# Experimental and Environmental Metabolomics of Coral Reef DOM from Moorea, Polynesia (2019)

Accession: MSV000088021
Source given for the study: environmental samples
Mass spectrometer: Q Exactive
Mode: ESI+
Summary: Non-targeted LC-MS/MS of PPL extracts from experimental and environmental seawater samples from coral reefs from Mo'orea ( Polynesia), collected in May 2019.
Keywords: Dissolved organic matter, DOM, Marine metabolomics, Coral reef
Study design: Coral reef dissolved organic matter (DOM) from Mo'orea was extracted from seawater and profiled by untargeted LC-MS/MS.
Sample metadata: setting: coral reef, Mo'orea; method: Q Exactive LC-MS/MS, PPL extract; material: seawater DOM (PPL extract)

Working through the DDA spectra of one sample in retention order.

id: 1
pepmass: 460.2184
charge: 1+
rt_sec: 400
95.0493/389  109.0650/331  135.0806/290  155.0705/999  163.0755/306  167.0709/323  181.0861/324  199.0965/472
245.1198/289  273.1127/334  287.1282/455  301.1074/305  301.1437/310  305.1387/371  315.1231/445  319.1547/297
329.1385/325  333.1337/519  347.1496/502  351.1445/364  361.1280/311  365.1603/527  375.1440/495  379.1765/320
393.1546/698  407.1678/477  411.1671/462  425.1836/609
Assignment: Composition C21H34NO10+; not identified further.
Peak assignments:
95.0493 C6H7O+
109.0650 C7H9O+
135.0806 C9H11O+
155.0705 C8H11O3+
163.0755 C10H11O2+
167.0709 C9H11O3+
181.0861 C10H13O3+
199.0965 C10H15O4+
245.1198 C18H15N+•
301.1437 C18H21O4+
315.1231 C18H19O5+
319.1547 C18H23O5+
329.1385 C19H21O5+
333.1337 C18H21O6+
347.1496 C19H23O6+
351.1445 C18H23O7+
361.1280 C19H21O7+ loss of C2H13NO3
365.1603 C19H25O7+ loss of C2H9NO3
375.1440 C20H23O7+ loss of CH11NO3
379.1765 C20H27O7+ loss of CH7NO3
393.1546 C20H25O8+ loss of CH9NO2

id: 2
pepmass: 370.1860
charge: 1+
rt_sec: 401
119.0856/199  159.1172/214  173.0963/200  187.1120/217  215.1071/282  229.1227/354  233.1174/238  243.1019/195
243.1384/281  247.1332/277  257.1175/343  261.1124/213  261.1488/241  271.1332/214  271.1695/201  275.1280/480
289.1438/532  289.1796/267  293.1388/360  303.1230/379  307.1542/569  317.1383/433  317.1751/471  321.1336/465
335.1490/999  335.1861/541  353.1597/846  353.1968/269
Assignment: Ion C18H28NO7+, likely [M+NH4]+ of C18H24O7; structure open.
Peak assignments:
119.0856 C9H11+
159.1172 C12H15+
173.0963 C12H13O+
187.1120 C13H15O+
229.1227 C15H17O2+
233.1174 C14H17O3+
243.1019 C15H15O3+
243.1384 C16H19O2+
247.1332 C15H19O3+
257.1175 C16H17O3+
261.1124 C15H17O4+
261.1488 C16H21O3+
271.1332 C17H19O3+ loss of CH9NO4
275.1280 C16H19O4+ loss of C2H9NO3
289.1438 C17H21O4+ loss of CH7NO3
293.1388 C16H21O5+ loss of C2H7NO2
303.1230 C17H19O5+ loss of CH9NO2
307.1542 C17H23O5+ loss of CH5NO2
317.1383 C18H21O5+ loss of 2 H2O + NH3
321.1336 C17H21O6+ loss of CH7NO
335.1490 C18H23O6+ loss of H2O + NH3
353.1597 C18H25O7+ loss of NH3

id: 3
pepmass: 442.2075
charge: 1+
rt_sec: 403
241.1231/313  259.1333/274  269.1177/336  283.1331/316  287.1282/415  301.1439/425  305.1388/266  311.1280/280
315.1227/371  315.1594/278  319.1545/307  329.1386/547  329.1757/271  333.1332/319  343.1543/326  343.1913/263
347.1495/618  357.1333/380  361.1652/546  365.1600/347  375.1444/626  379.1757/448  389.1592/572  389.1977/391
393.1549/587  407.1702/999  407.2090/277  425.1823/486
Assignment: Ion C21H32NO9+, likely [M+NH4]+ of C21H28O9; structure open.
Peak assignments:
241.1231 C16H17O2+
259.1333 C16H19O3+
283.1331 C18H19O3+
301.1439 C18H21O4+
305.1388 C17H21O5+
311.1280 C19H19O4+
315.1227 C18H19O5+
315.1594 C19H23O4+
319.1545 C18H23O5+
329.1386 C19H21O5+
329.1757 C20H25O4+
333.1332 C18H21O6+
343.1543 C20H23O5+ loss of CH9NO4
347.1495 C19H23O6+ loss of C2H9NO3
357.1333 C20H21O6+ loss of CH11NO3
361.1652 C20H25O6+ loss of CH7NO3
365.1600 C19H25O7+ loss of C2H7NO2
375.1444 C20H23O7+ loss of CH9NO2
379.1757 C20H27O7+ loss of CH5NO2
389.1592 C21H25O7+ loss of 2 H2O + NH3
393.1549 C20H25O8+ loss of CH7NO
407.1702 C21H27O8+ loss of H2O + NH3
425.1823 C21H29O9+ loss of NH3

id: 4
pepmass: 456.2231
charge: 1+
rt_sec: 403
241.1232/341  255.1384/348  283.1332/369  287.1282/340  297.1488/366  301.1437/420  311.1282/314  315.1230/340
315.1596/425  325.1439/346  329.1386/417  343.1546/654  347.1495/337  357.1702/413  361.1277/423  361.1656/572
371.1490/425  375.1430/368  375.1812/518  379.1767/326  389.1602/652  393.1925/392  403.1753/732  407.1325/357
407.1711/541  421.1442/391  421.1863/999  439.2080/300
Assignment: Ion C22H34NO9+, likely [M+NH4]+ of C22H30O9; structure open.
Peak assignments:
241.1232 C16H17O2+
297.1488 C19H21O3+
311.1282 C19H19O4+
315.1596 C19H23O4+
325.1439 C20H21O4+
329.1386 C19H21O5+
343.1546 C20H23O5+
347.1495 C19H23O6+
357.1702 C21H25O5+ loss of CH9NO4
361.1277 C19H21O7+ loss of C3H13NO2
361.1656 C20H25O6+ loss of C2H9NO3
371.1490 C21H23O6+ loss of CH11NO3
375.1430 C20H23O7+ loss of C2H11NO2
375.1812 C21H27O6+ loss of CH7NO3
379.1767 C20H27O7+ loss of C2H7NO2
389.1602 C21H25O7+ loss of CH9NO2
393.1925 C21H29O7+ loss of CH5NO2
403.1753 C22H27O7+ loss of 2 H2O + NH3
407.1711 C21H27O8+ loss of CH7NO
421.1863 C22H29O8+ loss of H2O + NH3

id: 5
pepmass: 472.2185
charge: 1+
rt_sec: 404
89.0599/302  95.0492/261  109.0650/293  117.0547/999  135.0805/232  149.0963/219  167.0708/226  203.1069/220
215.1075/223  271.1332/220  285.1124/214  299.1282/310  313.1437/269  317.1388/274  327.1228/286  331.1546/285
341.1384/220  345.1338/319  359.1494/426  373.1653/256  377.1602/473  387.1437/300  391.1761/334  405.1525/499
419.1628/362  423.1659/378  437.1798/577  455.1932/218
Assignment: Ion C22H34NO10+, likely [M+NH4]+ of C22H30O10; structure open.
Peak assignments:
89.0599 C4H9O2+
95.0492 C6H7O+
109.0650 C7H9O+
117.0547 C5H9O3+
135.0805 C9H11O+
149.0963 C10H13O+
167.0708 C9H11O3+
203.1069 C13H15O2+
215.1075 C14H15O2+
313.1437 C19H21O4+
327.1228 C19H19O5+
331.1546 C19H23O5+
341.1384 C20H21O5+
345.1338 C19H21O6+
359.1494 C20H23O6+
373.1653 C21H25O6+ loss of CH9NO4
377.1602 C20H25O7+ loss of C2H9NO3
387.1437 C21H23O7+ loss of CH11NO3
391.1761 C21H27O7+ loss of CH7NO3
423.1659 C21H27O9+ loss of CH7NO
437.1798 C22H29O9+ loss of H2O + NH3
455.1932 C22H31O10+ loss of NH3

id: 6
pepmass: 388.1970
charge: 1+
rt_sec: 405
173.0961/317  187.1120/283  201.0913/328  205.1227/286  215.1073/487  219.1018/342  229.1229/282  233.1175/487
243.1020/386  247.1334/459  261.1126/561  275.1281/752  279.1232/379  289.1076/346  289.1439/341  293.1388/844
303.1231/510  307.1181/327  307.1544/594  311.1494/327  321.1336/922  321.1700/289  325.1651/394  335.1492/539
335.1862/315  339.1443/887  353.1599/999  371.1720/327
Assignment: Ion C18H30NO8+, likely [M+NH4]+ of C18H26O8; structure open.
Peak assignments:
173.0961 C12H13O+
187.1120 C13H15O+
201.0913 C13H13O2+
205.1227 C13H17O2+
229.1229 C15H17O2+
243.1020 C15H15O3+
247.1334 C15H19O3+
261.1126 C15H17O4+
275.1281 C16H19O4+
279.1232 C15H19O5+
289.1076 C16H17O5+ loss of C2H13NO3
289.1439 C17H21O4+ loss of CH9NO4
293.1388 C16H21O5+ loss of C2H9NO3
303.1231 C17H19O5+ loss of CH11NO3
307.1181 C16H19O6+ loss of C2H11NO2
307.1544 C17H23O5+ loss of CH7NO3
311.1494 C16H23O6+ loss of C2H7NO2
321.1336 C17H21O6+ loss of CH9NO2
325.1651 C17H25O6+ loss of CH5NO2
335.1492 C18H23O6+ loss of 2 H2O + NH3
339.1443 C17H23O7+ loss of CH7NO
353.1599 C18H25O7+ loss of H2O + NH3

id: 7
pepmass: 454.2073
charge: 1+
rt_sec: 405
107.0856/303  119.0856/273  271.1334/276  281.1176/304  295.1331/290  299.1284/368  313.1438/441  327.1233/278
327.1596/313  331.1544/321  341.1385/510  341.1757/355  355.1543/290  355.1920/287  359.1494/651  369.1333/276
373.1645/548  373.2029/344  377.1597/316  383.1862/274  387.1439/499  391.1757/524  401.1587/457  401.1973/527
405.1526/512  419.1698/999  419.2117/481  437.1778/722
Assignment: Ion C22H32NO9+, likely [M+NH4]+ of C22H28O9; structure open.
Peak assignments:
107.0856 C8H11+
119.0856 C9H11+
271.1334 C17H19O3+
295.1331 C19H19O3+
313.1438 C19H21O4+
327.1233 C19H19O5+
327.1596 C20H23O4+
331.1544 C19H23O5+
341.1385 C20H21O5+
341.1757 C21H25O4+
355.1543 C21H23O5+ loss of CH9NO4
359.1494 C20H23O6+ loss of C2H9NO3
369.1333 C21H21O6+ loss of CH11NO3
373.1645 C21H25O6+ loss of CH7NO3
377.1597 C20H25O7+ loss of C2H7NO2
387.1439 C21H23O7+ loss of CH9NO2
391.1757 C21H27O7+ loss of CH5NO2
401.1587 C22H25O7+ loss of 2 H2O + NH3
419.1698 C22H27O8+ loss of H2O + NH3

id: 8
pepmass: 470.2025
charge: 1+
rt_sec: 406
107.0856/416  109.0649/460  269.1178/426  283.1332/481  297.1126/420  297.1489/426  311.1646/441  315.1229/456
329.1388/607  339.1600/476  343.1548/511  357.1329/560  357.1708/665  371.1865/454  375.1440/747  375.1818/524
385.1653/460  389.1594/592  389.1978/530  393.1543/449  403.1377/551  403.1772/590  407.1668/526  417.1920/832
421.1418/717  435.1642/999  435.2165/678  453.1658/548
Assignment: Ion C22H32NO10+, likely [M+NH4]+ of C22H28O10; structure open.
Peak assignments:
107.0856 C8H11+
109.0649 C7H9O+
297.1489 C19H21O3+
311.1646 C20H23O3+
329.1388 C19H21O5+
339.1600 C21H23O4+
343.1548 C20H23O5+
357.1329 C20H21O6+
357.1708 C21H25O5+
375.1440 C20H23O7+ loss of C2H9NO3
375.1818 C21H27O6+ loss of CH5NO4
389.1594 C21H25O7+ loss of CH7NO3
393.1543 C20H25O8+ loss of C2H7NO2
435.1642 C22H27O9+ loss of H2O + NH3

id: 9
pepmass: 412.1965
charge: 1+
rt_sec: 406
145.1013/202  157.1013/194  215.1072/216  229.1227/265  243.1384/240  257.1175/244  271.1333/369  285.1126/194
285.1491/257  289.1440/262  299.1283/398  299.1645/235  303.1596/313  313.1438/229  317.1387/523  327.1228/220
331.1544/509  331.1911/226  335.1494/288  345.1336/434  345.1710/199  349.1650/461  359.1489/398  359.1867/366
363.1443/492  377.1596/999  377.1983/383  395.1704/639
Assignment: Ion C20H30NO8+, likely [M+NH4]+ of C20H26O8; structure open.
Peak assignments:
145.1013 C11H13+
157.1013 C12H13+
215.1072 C14H15O2+
229.1227 C15H17O2+
243.1384 C16H19O2+
271.1333 C17H19O3+
285.1126 C17H17O4+
285.1491 C18H21O3+
289.1440 C17H21O4+
299.1283 C18H19O4+
299.1645 C19H23O3+
303.1596 C18H23O4+
313.1438 C19H21O4+ loss of CH9NO4
317.1387 C18H21O5+ loss of C2H9NO3
327.1228 C19H19O5+ loss of CH11NO3
331.1544 C19H23O5+ loss of CH7NO3
335.1494 C18H23O6+ loss of C2H7NO2
345.1336 C19H21O6+ loss of CH9NO2
349.1650 C19H25O6+ loss of CH5NO2
359.1489 C20H23O6+ loss of 2 H2O + NH3
363.1443 C19H23O7+ loss of CH7NO
377.1596 C20H25O7+ loss of H2O + NH3
395.1704 C20H27O8+ loss of NH3

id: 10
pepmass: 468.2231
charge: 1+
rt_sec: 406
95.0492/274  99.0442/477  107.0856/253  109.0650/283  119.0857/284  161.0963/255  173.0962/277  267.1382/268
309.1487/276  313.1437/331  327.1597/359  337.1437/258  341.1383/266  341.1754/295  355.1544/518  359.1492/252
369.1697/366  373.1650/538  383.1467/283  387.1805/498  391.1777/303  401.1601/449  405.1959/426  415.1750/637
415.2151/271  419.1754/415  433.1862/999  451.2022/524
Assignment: Ion C23H34NO9+, likely [M+NH4]+ of C23H30O9; structure open.
Peak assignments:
95.0492 C6H7O+
99.0442 C5H7O2+
107.0856 C8H11+
109.0650 C7H9O+
119.0857 C9H11+
161.0963 C11H13O+
173.0962 C12H13O+
309.1487 C20H21O3+
327.1597 C20H23O4+
337.1437 C21H21O4+
341.1383 C20H21O5+
341.1754 C21H25O4+
355.1544 C21H23O5+
359.1492 C20H23O6+
369.1697 C22H25O5+ loss of CH9NO4
373.1650 C21H25O6+ loss of C2H9NO3
387.1805 C22H27O6+ loss of CH7NO3
401.1601 C22H25O7+ loss of CH9NO2
415.1750 C23H27O7+ loss of 2 H2O + NH3
433.1862 C23H29O8+ loss of H2O + NH3

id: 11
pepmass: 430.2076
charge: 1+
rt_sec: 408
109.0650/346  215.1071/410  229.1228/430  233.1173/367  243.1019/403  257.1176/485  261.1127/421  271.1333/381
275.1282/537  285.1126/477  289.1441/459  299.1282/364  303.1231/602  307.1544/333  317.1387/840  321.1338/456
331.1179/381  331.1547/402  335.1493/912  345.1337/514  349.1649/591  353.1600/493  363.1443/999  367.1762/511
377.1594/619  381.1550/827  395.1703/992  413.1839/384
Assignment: Ion C20H32NO9+, likely [M+NH4]+ of C20H28O9; structure open.
Peak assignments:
109.0650 C7H9O+
215.1071 C14H15O2+
229.1228 C15H17O2+
233.1173 C14H17O3+
271.1333 C17H19O3+
285.1126 C17H17O4+
289.1441 C17H21O4+
299.1282 C18H19O4+
303.1231 C17H19O5+
307.1544 C17H23O5+
317.1387 C18H21O5+
321.1338 C17H21O6+
331.1179 C18H19O6+ loss of C2H13NO3
331.1547 C19H23O5+ loss of CH9NO4
335.1493 C18H23O6+ loss of C2H9NO3
345.1337 C19H21O6+ loss of CH11NO3
349.1649 C19H25O6+ loss of CH7NO3
353.1600 C18H25O7+ loss of C2H7NO2
363.1443 C19H23O7+ loss of CH9NO2
367.1762 C19H27O7+ loss of CH5NO2
377.1594 C20H25O7+ loss of 2 H2O + NH3
381.1550 C19H25O8+ loss of CH7NO
395.1703 C20H27O8+ loss of H2O + NH3

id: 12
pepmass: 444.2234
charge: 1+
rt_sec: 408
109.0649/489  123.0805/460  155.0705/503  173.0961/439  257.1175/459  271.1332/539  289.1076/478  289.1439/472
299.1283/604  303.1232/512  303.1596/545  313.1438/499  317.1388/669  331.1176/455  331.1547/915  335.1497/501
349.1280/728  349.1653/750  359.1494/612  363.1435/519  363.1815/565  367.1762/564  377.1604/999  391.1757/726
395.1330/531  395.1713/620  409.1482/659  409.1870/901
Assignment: Ion C21H34NO9+, likely [M+NH4]+ of C21H30O9; structure open.
Peak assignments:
109.0649 C7H9O+
123.0805 C8H11O+
155.0705 C8H11O3+
173.0961 C12H13O+
299.1283 C18H19O4+
303.1596 C18H23O4+
313.1438 C19H21O4+
317.1388 C18H21O5+
331.1176 C18H19O6+
331.1547 C19H23O5+
335.1497 C18H23O6+
349.1280 C18H21O7+ loss of C3H13NO2
349.1653 C19H25O6+ loss of C2H9NO3
359.1494 C20H23O6+ loss of CH11NO3
363.1435 C19H23O7+ loss of C2H11NO2
363.1815 C20H27O6+ loss of CH7NO3
367.1762 C19H27O7+ loss of C2H7NO2
377.1604 C20H25O7+ loss of CH9NO2
391.1757 C21H27O7+ loss of 2 H2O + NH3
395.1713 C20H27O8+ loss of CH7NO
409.1870 C21H29O8+ loss of H2O + NH3

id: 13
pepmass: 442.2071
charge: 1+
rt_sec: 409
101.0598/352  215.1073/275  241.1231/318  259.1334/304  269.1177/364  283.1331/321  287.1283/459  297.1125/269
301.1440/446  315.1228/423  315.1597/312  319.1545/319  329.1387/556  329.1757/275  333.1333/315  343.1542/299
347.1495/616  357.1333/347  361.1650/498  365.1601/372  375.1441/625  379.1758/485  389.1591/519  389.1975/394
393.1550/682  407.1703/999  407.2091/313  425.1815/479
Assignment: Ion C21H32NO9+, likely [M+NH4]+ of C21H28O9; structure open.
Peak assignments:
101.0598 C5H9O2+
215.1073 C14H15O2+
241.1231 C16H17O2+
259.1334 C16H19O3+
283.1331 C18H19O3+
297.1125 C18H17O4+
301.1440 C18H21O4+
315.1228 C18H19O5+
315.1597 C19H23O4+
319.1545 C18H23O5+
329.1387 C19H21O5+
329.1757 C20H25O4+
333.1333 C18H21O6+
343.1542 C20H23O5+ loss of CH9NO4
347.1495 C19H23O6+ loss of C2H9NO3
357.1333 C20H21O6+ loss of CH11NO3
361.1650 C20H25O6+ loss of CH7NO3
365.1601 C19H25O7+ loss of C2H7NO2
375.1441 C20H23O7+ loss of CH9NO2
379.1758 C20H27O7+ loss of CH5NO2
389.1591 C21H25O7+ loss of 2 H2O + NH3
393.1550 C20H25O8+ loss of CH7NO
407.1703 C21H27O8+ loss of H2O + NH3
425.1815 C21H29O9+ loss of NH3

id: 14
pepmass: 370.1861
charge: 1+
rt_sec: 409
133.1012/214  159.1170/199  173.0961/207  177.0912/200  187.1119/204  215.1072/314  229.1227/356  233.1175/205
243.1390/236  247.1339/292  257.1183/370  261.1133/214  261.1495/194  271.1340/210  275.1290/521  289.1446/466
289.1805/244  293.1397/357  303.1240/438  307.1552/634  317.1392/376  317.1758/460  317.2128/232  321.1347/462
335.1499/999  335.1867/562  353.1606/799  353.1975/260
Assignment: Ion C18H28NO7+, likely [M+NH4]+ of C18H24O7; structure open.
Peak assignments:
133.1012 C10H13+
159.1170 C12H15+
173.0961 C12H13O+
177.0912 C11H13O2+
187.1119 C13H15O+
229.1227 C15H17O2+
233.1175 C14H17O3+
243.1390 C16H19O2+
247.1339 C15H19O3+
257.1183 C16H17O3+
261.1133 C15H17O4+
261.1495 C16H21O3+
271.1340 C17H19O3+ loss of CH9NO4
275.1290 C16H19O4+ loss of C2H9NO3
289.1446 C17H21O4+ loss of CH7NO3
293.1397 C16H21O5+ loss of C2H7NO2
303.1240 C17H19O5+ loss of CH9NO2
307.1552 C17H23O5+ loss of CH5NO2
317.1392 C18H21O5+ loss of 2 H2O + NH3
321.1347 C17H21O6+ loss of CH7NO
335.1499 C18H23O6+ loss of H2O + NH3
353.1606 C18H25O7+ loss of NH3

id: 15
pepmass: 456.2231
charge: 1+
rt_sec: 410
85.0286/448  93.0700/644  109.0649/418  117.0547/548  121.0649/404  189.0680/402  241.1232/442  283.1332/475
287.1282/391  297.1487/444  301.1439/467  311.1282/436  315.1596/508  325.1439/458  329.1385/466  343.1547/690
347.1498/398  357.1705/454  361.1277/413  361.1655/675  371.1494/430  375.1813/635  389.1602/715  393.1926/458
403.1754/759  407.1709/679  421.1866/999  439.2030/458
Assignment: Ion C22H34NO9+, likely [M+NH4]+ of C22H30O9; structure open.
Peak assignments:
85.0286 C4H5O2+
93.0700 C7H9+
109.0649 C7H9O+
117.0547 C5H9O3+
121.0649 C8H9O+
241.1232 C16H17O2+
297.1487 C19H21O3+
311.1282 C19H19O4+
315.1596 C19H23O4+
325.1439 C20H21O4+
329.1385 C19H21O5+
343.1547 C20H23O5+
347.1498 C19H23O6+
357.1705 C21H25O5+ loss of CH9NO4
361.1277 C19H21O7+ loss of C3H13NO2
361.1655 C20H25O6+ loss of C2H9NO3
371.1494 C21H23O6+ loss of CH11NO3
375.1813 C21H27O6+ loss of CH7NO3
389.1602 C21H25O7+ loss of CH9NO2
393.1926 C21H29O7+ loss of CH5NO2
403.1754 C22H27O7+ loss of 2 H2O + NH3
407.1709 C21H27O8+ loss of CH7NO
421.1866 C22H29O8+ loss of H2O + NH3

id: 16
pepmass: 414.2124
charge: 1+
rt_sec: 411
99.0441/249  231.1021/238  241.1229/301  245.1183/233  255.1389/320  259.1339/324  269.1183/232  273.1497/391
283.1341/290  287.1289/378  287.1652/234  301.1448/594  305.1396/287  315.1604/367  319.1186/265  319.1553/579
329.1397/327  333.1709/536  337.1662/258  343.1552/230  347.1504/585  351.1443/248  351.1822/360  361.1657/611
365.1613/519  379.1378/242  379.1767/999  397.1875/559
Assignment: Ion C20H32NO8+, likely [M+NH4]+ of C20H28O8; structure open.
Peak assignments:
99.0441 C5H7O2+
255.1389 C17H19O2+
269.1183 C17H17O3+
273.1497 C17H21O3+
283.1341 C18H19O3+
287.1289 C17H19O4+
287.1652 C18H23O3+
301.1448 C18H21O4+
305.1396 C17H21O5+
315.1604 C19H23O4+ loss of CH9NO4
319.1186 C17H19O6+ loss of C3H13NO2
319.1553 C18H23O5+ loss of C2H9NO3
329.1397 C19H21O5+ loss of CH11NO3
333.1709 C19H25O5+ loss of CH7NO3
343.1552 C20H23O5+ loss of H9NO3
347.1504 C19H23O6+ loss of CH9NO2
351.1443 C18H23O7+ loss of C2H9NO
361.1657 C20H25O6+ loss of 2 H2O + NH3
379.1767 C20H27O7+ loss of H2O + NH3
397.1875 C20H29O8+ loss of NH3

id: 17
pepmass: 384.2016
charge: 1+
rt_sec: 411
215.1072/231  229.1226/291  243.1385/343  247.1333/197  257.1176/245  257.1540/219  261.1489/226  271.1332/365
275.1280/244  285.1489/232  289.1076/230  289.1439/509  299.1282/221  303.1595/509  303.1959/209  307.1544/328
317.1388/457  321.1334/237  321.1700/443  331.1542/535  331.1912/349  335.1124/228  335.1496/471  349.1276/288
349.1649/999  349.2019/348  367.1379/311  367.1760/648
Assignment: Ion C19H30NO7+, likely [M+NH4]+ of C19H26O7; structure open.
Peak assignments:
243.1385 C16H19O2+
247.1333 C15H19O3+
257.1176 C16H17O3+
257.1540 C17H21O2+
261.1489 C16H21O3+
271.1332 C17H19O3+
275.1280 C16H19O4+
285.1489 C18H21O3+ loss of CH9NO4
289.1076 C16H17O5+ loss of C3H13NO2
289.1439 C17H21O4+ loss of C2H9NO3
299.1282 C18H19O4+ loss of CH11NO3
303.1595 C18H23O4+ loss of CH7NO3
307.1544 C17H23O5+ loss of C2H7NO2
317.1388 C18H21O5+ loss of CH9NO2
321.1334 C17H21O6+ loss of C2H9NO
321.1700 C18H25O5+ loss of CH5NO2
331.1542 C19H23O5+ loss of 2 H2O + NH3
335.1496 C18H23O6+ loss of CH7NO
349.1649 C19H25O6+ loss of H2O + NH3
367.1760 C19H27O7+ loss of NH3

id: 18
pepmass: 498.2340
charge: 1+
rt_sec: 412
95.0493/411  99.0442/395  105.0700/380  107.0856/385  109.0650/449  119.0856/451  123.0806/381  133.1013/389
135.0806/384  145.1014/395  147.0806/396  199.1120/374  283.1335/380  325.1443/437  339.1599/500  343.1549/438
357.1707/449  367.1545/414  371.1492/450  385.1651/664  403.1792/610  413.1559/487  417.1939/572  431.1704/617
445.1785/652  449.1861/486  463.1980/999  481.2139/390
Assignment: Ion C24H36NO10+, likely [M+NH4]+ of C24H32O10; structure open.
Peak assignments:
95.0493 C6H7O+
99.0442 C5H7O2+
105.0700 C8H9+
107.0856 C8H11+
109.0650 C7H9O+
119.0856 C9H11+
123.0806 C8H11O+
133.1013 C10H13+
135.0806 C9H11O+
145.1014 C11H13+
147.0806 C10H11O+
199.1120 C14H15O+
339.1599 C21H23O4+
357.1707 C21H25O5+
367.1545 C22H23O5+
371.1492 C21H23O6+
385.1651 C22H25O6+
431.1704 C23H27O8+ loss of CH9NO2
463.1980 C24H31O9+ loss of H2O + NH3

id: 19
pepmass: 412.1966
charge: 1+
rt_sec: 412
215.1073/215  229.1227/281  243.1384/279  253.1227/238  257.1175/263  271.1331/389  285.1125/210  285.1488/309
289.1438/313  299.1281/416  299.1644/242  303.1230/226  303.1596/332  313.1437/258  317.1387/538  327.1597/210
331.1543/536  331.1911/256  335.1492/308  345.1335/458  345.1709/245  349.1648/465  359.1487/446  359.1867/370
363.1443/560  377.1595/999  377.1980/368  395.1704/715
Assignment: Ion C20H30NO8+, likely [M+NH4]+ of C20H26O8; structure open.
Peak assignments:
215.1073 C14H15O2+
229.1227 C15H17O2+
243.1384 C16H19O2+
253.1227 C17H17O2+
271.1331 C17H19O3+
285.1125 C17H17O4+
285.1488 C18H21O3+
289.1438 C17H21O4+
299.1281 C18H19O4+
299.1644 C19H23O3+
303.1230 C17H19O5+
303.1596 C18H23O4+
313.1437 C19H21O4+ loss of CH9NO4
317.1387 C18H21O5+ loss of C2H9NO3
331.1543 C19H23O5+ loss of CH7NO3
335.1492 C18H23O6+ loss of C2H7NO2
345.1335 C19H21O6+ loss of CH9NO2
349.1648 C19H25O6+ loss of CH5NO2
359.1487 C20H23O6+ loss of 2 H2O + NH3
363.1443 C19H23O7+ loss of CH7NO
377.1595 C20H25O7+ loss of H2O + NH3
395.1704 C20H27O8+ loss of NH3

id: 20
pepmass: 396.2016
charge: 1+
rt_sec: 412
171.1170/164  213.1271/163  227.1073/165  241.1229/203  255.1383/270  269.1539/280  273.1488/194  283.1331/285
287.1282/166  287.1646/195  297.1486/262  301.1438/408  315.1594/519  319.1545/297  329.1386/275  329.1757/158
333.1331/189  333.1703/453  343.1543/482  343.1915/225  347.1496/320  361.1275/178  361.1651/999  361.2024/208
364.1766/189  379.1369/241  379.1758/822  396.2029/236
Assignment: Ion C20H30NO7+, likely [M+NH4]+ of C20H26O7; structure open.
Peak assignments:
171.1170 C13H15+
213.1271 C15H17O+
255.1383 C17H19O2+
269.1539 C18H21O2+
273.1488 C17H21O3+
283.1331 C18H19O3+
287.1282 C17H19O4+
287.1646 C18H23O3+
297.1486 C19H21O3+ loss of CH9NO4
301.1438 C18H21O4+ loss of C2H9NO3
315.1594 C19H23O4+ loss of CH7NO3
319.1545 C18H23O5+ loss of C2H7NO2
329.1386 C19H21O5+ loss of CH9NO2
333.1331 C18H21O6+ loss of C2H9NO
333.1703 C19H25O5+ loss of CH5NO2
343.1543 C20H23O5+ loss of 2 H2O + NH3
347.1496 C19H23O6+ loss of CH7NO
361.1651 C20H25O6+ loss of H2O + NH3
364.1766 C19H26NO6+ loss of CH4O
379.1758 C20H27O7+ loss of NH3
396.2029 C20H30NO7+ precursor
